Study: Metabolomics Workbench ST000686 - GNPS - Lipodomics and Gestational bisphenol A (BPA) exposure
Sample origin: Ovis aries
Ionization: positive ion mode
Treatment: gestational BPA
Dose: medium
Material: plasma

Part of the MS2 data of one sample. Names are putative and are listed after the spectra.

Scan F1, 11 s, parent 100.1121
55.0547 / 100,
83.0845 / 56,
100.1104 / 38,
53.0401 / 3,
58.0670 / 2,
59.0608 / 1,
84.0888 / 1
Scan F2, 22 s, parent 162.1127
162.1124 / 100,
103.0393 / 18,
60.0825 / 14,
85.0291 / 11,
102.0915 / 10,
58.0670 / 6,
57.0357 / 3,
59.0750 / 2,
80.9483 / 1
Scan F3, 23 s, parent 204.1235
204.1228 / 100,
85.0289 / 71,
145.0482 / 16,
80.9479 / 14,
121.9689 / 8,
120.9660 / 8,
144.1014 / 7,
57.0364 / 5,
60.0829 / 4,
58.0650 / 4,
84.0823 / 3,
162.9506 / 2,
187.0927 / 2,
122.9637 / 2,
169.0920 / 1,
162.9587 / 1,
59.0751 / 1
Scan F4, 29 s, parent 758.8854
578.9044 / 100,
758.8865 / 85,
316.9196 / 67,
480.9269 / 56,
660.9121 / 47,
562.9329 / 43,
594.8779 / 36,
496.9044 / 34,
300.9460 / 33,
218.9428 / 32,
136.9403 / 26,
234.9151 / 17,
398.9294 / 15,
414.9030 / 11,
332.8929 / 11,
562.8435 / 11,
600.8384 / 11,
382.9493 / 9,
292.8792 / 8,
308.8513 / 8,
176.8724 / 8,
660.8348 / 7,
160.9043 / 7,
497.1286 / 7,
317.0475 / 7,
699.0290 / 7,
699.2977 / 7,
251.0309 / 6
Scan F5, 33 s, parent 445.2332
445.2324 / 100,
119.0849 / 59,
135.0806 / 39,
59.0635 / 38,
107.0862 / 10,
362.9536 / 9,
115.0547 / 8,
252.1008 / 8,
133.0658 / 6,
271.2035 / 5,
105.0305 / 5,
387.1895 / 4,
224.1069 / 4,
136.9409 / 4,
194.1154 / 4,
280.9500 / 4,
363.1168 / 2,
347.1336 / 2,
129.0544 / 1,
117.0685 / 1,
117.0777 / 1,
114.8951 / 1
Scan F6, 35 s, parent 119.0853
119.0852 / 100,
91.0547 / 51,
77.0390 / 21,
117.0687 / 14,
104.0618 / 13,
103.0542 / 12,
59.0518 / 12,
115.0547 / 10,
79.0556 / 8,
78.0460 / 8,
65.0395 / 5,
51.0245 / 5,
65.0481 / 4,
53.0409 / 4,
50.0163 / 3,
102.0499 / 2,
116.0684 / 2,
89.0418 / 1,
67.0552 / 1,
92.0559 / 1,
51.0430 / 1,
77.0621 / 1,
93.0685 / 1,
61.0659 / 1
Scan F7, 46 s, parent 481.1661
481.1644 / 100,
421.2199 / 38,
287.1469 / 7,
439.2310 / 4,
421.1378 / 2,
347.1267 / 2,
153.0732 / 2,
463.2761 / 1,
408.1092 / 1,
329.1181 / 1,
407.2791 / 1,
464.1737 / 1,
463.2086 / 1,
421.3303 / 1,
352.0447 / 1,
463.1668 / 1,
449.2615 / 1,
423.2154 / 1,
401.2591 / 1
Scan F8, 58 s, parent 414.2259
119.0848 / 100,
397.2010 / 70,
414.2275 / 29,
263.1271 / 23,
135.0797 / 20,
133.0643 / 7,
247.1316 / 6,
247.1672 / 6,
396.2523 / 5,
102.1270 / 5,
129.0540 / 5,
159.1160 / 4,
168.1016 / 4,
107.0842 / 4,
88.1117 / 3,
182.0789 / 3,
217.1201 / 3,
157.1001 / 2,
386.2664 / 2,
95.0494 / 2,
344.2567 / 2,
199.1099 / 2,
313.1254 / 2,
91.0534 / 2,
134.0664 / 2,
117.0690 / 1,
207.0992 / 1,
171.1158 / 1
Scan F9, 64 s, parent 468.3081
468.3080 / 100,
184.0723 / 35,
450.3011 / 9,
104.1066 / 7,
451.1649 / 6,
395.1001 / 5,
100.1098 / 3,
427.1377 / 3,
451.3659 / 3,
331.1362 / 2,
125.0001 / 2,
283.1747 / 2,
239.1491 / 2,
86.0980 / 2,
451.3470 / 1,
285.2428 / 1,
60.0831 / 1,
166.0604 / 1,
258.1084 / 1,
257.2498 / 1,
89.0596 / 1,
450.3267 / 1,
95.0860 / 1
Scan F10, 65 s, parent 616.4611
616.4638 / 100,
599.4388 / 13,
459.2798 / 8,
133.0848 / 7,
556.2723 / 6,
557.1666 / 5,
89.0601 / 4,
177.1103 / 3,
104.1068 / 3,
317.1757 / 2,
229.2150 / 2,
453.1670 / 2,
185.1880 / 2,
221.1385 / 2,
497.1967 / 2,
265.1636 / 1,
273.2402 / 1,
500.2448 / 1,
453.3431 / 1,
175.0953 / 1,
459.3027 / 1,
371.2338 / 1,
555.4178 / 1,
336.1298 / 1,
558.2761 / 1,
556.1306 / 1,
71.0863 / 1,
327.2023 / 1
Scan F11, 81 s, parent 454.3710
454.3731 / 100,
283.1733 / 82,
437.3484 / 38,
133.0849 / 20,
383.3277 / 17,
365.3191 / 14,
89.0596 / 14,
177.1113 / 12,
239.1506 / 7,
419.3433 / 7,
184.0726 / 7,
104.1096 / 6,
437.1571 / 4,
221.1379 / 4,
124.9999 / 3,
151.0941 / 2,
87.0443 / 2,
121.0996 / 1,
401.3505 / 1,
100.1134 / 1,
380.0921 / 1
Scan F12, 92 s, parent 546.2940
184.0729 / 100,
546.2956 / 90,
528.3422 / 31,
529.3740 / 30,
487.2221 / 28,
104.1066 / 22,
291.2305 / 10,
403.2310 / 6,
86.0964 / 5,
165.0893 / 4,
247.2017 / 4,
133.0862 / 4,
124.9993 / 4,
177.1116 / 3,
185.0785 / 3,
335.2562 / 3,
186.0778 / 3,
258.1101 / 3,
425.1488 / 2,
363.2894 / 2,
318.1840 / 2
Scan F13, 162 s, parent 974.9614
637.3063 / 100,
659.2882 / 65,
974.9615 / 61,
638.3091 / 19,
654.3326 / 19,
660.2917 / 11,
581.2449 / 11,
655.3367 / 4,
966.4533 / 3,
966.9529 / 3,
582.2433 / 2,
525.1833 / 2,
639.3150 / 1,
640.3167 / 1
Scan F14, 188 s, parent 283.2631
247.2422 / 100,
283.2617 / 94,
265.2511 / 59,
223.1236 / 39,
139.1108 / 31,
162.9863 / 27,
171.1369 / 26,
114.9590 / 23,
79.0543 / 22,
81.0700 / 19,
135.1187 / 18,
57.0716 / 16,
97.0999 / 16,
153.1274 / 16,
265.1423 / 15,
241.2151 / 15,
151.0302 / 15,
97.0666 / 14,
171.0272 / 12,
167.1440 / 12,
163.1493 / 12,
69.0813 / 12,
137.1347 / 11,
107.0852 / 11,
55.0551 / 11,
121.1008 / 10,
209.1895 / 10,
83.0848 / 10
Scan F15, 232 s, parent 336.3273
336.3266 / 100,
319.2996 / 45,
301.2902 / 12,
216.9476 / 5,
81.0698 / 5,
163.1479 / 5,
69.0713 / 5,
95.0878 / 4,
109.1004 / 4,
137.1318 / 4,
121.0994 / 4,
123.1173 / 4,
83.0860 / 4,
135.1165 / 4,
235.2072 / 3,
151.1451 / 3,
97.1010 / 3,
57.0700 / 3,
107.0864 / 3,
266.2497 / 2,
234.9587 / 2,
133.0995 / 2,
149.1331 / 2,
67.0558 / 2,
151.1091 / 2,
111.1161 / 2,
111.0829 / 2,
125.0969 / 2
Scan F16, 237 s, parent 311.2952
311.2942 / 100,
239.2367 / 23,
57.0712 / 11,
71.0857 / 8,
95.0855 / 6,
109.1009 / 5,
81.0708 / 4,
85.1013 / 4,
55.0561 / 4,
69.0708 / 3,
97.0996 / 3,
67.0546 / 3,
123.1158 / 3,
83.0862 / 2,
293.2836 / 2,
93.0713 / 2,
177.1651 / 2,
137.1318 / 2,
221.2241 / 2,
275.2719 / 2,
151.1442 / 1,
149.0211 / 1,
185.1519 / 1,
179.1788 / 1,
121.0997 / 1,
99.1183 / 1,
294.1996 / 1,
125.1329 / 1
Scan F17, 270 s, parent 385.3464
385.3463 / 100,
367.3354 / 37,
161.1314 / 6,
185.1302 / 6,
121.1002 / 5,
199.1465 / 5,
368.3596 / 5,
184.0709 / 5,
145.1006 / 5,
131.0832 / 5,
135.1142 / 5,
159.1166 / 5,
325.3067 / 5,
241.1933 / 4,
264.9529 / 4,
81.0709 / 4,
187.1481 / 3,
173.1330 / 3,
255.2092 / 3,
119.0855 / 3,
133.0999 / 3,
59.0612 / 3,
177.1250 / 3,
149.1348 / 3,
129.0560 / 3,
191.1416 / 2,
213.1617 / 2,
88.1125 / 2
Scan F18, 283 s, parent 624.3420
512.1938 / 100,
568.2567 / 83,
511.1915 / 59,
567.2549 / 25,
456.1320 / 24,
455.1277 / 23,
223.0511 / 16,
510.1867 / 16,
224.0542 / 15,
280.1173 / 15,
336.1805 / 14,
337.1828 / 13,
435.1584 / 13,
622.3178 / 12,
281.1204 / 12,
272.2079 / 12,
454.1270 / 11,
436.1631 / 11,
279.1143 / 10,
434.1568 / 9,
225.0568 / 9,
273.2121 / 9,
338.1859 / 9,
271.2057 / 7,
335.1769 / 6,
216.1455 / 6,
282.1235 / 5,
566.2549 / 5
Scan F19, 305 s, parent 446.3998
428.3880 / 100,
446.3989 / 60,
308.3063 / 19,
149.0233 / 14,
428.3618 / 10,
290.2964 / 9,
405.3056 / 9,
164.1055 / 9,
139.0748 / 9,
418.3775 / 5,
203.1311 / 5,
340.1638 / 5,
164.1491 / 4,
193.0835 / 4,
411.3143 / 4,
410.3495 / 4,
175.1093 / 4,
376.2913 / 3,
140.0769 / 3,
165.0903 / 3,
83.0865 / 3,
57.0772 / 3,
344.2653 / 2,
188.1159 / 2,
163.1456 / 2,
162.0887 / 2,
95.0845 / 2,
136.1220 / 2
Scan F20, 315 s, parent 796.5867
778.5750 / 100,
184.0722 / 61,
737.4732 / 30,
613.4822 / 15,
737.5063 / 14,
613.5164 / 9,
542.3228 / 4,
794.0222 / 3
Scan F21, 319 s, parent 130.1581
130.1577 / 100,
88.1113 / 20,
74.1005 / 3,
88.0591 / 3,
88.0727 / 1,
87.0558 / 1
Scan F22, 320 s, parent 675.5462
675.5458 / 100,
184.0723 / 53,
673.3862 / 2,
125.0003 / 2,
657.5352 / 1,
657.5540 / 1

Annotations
F1 (100.1121): Composition C6H14N+; not identified further.
F2 (162.1127): Composition C7H16NO3+; not identified further. Likely class: Organonitrogen compounds.
F3 (204.1235): Composition C9H18NO4+; not identified further.
F4 (758.8854): Unassigned.
F5 (445.2332): Composition C24H33N2O6+; not identified further. This ion alone may not settle the call.
F6 (119.0853): Composition C9H11+; not identified further. Likely class: Benzene and substituted derivatives.
F7 (481.1661): Not annotated.
F8 (414.2259): Composition C24H32NO5+; not identified further.
F9 (468.3081): Level 3: LPC 14:0 | C22H46NO7P | [M+H]+. The spectrum gives chain length, not branching or attachment site.
F10 (616.4611): Composition C30H66NO11+; not identified further. Likely class: Organooxygen compounds.
F11 (454.3710): Ion C23H52NO7+, likely [M+NH4]+ of C23H48O7; structure open. Likely class: Organooxygen compounds.
Ranked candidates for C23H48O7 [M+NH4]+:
- 0.39 CCCCCCCCCCCOCCOCCOCCOCCOCCOCCO
- 0.03 CCCCCCCCCC(C)OCCOCCOCCOCCOCCOCCO (in silico)
- 0.58 something else
F12 (546.2940): No annotation.
F13 (974.9614): Unknown.
F14 (283.2631): Composition C18H35O2+; not identified further.
Ranked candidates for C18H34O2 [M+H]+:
- 0.11 5-tetradecyloxolan-2-one, CCCCCCCCCCCCCCC1CCC(=O)O1
- 0.89 something else
F15 (336.3273): Composition C22H42NO+; not identified further.
F16 (311.2952): Composition C20H39O2+; not identified further.
F17 (385.3464): Composition C27H45O+; not identified further. Likely class: Steroids and steroid derivatives.
F18 (624.3420): Not annotated.
F19 (446.3998): Ion formula probably C29H52NO2+.
Ranked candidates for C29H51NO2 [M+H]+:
- 0.10 Cc1c(C)c2c(c(C)c1NO)CCC(C)(CCCC(C)CCCC(C)CCCC(C)C)O2
- 0.04 Cc1c(N)c(C)c2c(c1CO)OC(C)(CCCC(C)CCCC(C)CCCC(C)C)CC2 (in silico)
- 0.86 something else
F20 (796.5867): Ion C45H83NO8P+, likely [M+H]+ of C45H82NO8P; structure open.
F21 (130.1581): Composition C8H20N+; not identified further. Likely class: Organonitrogen compounds.
F22 (675.5462): SM 32:1;O2, C37H75N2O6P, [M+H]+; sphingomyelin by its class-specific fragments.
